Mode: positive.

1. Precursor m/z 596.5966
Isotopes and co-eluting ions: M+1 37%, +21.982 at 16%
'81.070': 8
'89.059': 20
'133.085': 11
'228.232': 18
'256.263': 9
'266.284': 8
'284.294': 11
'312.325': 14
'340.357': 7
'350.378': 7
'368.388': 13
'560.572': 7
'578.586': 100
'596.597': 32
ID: C38H78NO3+; most likely C38H77NO3 as [M+H]+. No structure assigned. Observed at 9.6 min. Energy setting: 35.
Fragment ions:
596.597: C38H78NO3+ precursor
578.586: C38H76NO2+ (H2O lost)
368.388: C24H50NO+
350.378: C24H48N+
340.357: C22H46NO+
312.325: C20H42NO+
284.294: C18H38NO+
266.284: C18H36N+
256.263: C16H34NO+
228.232: C14H30NO+
81.070: C6H9+

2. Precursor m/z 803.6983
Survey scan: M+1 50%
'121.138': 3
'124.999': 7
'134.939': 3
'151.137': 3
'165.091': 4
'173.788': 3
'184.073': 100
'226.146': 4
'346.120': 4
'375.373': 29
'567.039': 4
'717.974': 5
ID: Lipid: SM 41:0;O2 (C46H95N2O6P, [M+H]+). Observed at 9.6 min. Energy setting: 35.
Fragment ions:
184.073: C5H15NO4P+
165.091: C10H13O2+
124.999: C2H6O4P+

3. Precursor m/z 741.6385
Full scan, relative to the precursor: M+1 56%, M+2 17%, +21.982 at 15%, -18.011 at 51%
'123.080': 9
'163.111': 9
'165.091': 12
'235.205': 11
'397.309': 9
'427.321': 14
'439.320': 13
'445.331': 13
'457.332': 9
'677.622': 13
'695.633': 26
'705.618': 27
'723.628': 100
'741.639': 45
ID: Tentative composition C48H85O5+. Observed at 9.6 min. Energy setting: 35.
Fragment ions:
741.639: C48H85O5+ precursor
723.628: C48H83O4+ (H2O lost)
705.618: C48H81O3+ (2 H2O lost)
695.633: C47H83O3+ (CH2O2 lost)
677.622: C47H81O2+ (CH2O2 + H2O lost)
445.331: C28H45O4+
427.321: C28H43O3+
397.309: C27H41O2+
235.205: C16H27O+
165.091: C10H13O2+
163.111: C11H15O+
123.080: C8H11O+

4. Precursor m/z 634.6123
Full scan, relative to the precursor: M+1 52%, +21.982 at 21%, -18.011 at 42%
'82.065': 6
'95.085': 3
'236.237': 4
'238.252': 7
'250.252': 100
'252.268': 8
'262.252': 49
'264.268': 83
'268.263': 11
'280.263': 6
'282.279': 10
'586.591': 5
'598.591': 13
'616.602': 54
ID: ceramide; Cer 41:2;O2; C41H79NO3; [M+H]+. Observed at 9.7 min. Energy setting: 35.
Fragment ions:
616.602: C41H78NO2+ (H2O lost)
598.591: C41H76NO+ (2 H2O lost)
586.591: C40H76NO+ (CH4O2 lost)
282.279: C18H36NO+
280.263: C18H34NO+
268.263: C17H34NO+
264.268: C18H34N+
262.252: C18H32N+
252.268: C17H34N+
250.252: C17H32N+
238.252: C16H32N+
236.237: C16H30N+
82.065: C5H8N+

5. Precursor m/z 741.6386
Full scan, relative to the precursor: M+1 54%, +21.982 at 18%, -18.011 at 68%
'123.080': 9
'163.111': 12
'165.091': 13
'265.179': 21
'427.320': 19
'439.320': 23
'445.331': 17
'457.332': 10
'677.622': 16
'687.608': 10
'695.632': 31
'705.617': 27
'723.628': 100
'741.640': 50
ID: Tentative composition C48H85O5+. Observed at 9.7 min. Energy setting: 35.
Fragment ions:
741.640: C48H85O5+ precursor
723.628: C48H83O4+ (H2O lost)
705.617: C48H81O3+ (2 H2O lost)
695.632: C47H83O3+ (CH2O2 lost)
687.608: C48H79O2+ (3 H2O lost)
677.622: C47H81O2+ (CH2O2 + H2O lost)
445.331: C28H45O4+
427.320: C28H43O3+
265.179: C16H25O3+
165.091: C10H13O2+
163.111: C11H15O+
123.080: C8H11O+

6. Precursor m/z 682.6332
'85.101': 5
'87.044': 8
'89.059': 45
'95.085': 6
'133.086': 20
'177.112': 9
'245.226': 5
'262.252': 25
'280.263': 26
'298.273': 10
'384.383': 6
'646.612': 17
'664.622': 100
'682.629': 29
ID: C42H84NO5+; most likely C42H83NO5 as [M+H]+. No structure assigned. Observed at 9.7 min. Energy setting: 35.
Fragment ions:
682.629: C42H84NO5+ precursor
664.622: C42H82NO4+ (H2O lost)
646.612: C42H80NO3+ (2 H2O lost)
384.383: C24H50NO2+
298.273: C18H36NO2+
280.263: C18H34NO+
262.252: C18H32N+
245.226: C18H29+
95.085: C7H11+
87.044: C4H7O2+
85.101: C6H13+

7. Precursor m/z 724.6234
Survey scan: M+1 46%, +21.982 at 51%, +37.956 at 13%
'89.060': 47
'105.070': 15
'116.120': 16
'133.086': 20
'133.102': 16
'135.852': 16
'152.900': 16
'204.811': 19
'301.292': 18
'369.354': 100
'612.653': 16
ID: Unknown. Observed at 9.7 min. Energy setting: 35.

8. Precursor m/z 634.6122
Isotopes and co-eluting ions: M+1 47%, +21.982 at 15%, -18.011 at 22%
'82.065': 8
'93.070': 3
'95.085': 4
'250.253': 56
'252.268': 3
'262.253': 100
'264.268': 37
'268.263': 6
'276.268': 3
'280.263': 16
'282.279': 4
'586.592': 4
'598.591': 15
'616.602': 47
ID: Cer 41:2;O2, C41H79NO3, [M+H]+; ceramide by its class-specific fragments. Observed at 9.7 min. Energy setting: 35.
Fragment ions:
616.602: C41H78NO2+ (H2O lost)
598.591: C41H76NO+ (2 H2O lost)
280.263: C18H34NO+
268.263: C17H34NO+
264.268: C18H34N+
262.253: C18H32N+
250.253: C17H32N+
95.085: C7H11+
82.065: C5H8N+

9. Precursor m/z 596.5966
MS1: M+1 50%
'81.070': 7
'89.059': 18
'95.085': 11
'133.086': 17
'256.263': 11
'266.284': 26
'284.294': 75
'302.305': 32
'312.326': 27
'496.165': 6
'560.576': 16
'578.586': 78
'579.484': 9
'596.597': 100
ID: C38H78NO3+; most likely C38H77NO3 as [M+H]+. No structure assigned. Class: Sphingolipids. Observed at 9.7 min. Energy setting: 35.
Fragment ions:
596.597: C38H78NO3+ precursor
578.586: C38H76NO2+ (H2O lost)
560.576: C38H74NO+ (2 H2O lost)
312.326: C20H42NO+
302.305: C18H40NO2+
284.294: C18H38NO+
266.284: C18H36N+
256.263: C16H34NO+
95.085: C7H11+
81.070: C6H9+

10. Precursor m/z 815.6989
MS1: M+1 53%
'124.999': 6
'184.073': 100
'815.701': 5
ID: C47H96N2O6P+; most likely C47H95N2O6P as [M+H]+. No structure assigned. Class: Sphingolipids. Observed at 9.7 min. Energy setting: 35.
Fragment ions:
815.701: C47H96N2O6P+ precursor
184.073: C5H15NO4P+
124.999: C2H6O4P+

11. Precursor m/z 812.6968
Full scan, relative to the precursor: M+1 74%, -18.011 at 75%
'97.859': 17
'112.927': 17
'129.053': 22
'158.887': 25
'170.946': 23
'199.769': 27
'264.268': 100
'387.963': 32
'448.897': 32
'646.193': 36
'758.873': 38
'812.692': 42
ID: Level 3: HexCer 18:1;O2/24:0 | C48H93NO8 | [M+H]+. Observed at 9.7 min. Energy setting: 35.
Fragment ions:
812.692: C48H94NO8+ precursor
264.268: C18H34N+

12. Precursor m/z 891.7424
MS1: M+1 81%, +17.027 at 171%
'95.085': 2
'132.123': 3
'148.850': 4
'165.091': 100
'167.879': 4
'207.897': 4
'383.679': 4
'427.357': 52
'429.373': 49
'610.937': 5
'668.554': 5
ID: Not annotated. Observed at 9.7 min. Energy setting: 35.

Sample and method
Sample origin: Homo sapiens
Acquired on: Obitrap ID-X Tribrid
Method: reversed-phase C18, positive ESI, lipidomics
Time: 219 days post-mortem
Decomposition stage: Skeletonised
Clinical group: deceased body donor
Material: tibial bone
Study: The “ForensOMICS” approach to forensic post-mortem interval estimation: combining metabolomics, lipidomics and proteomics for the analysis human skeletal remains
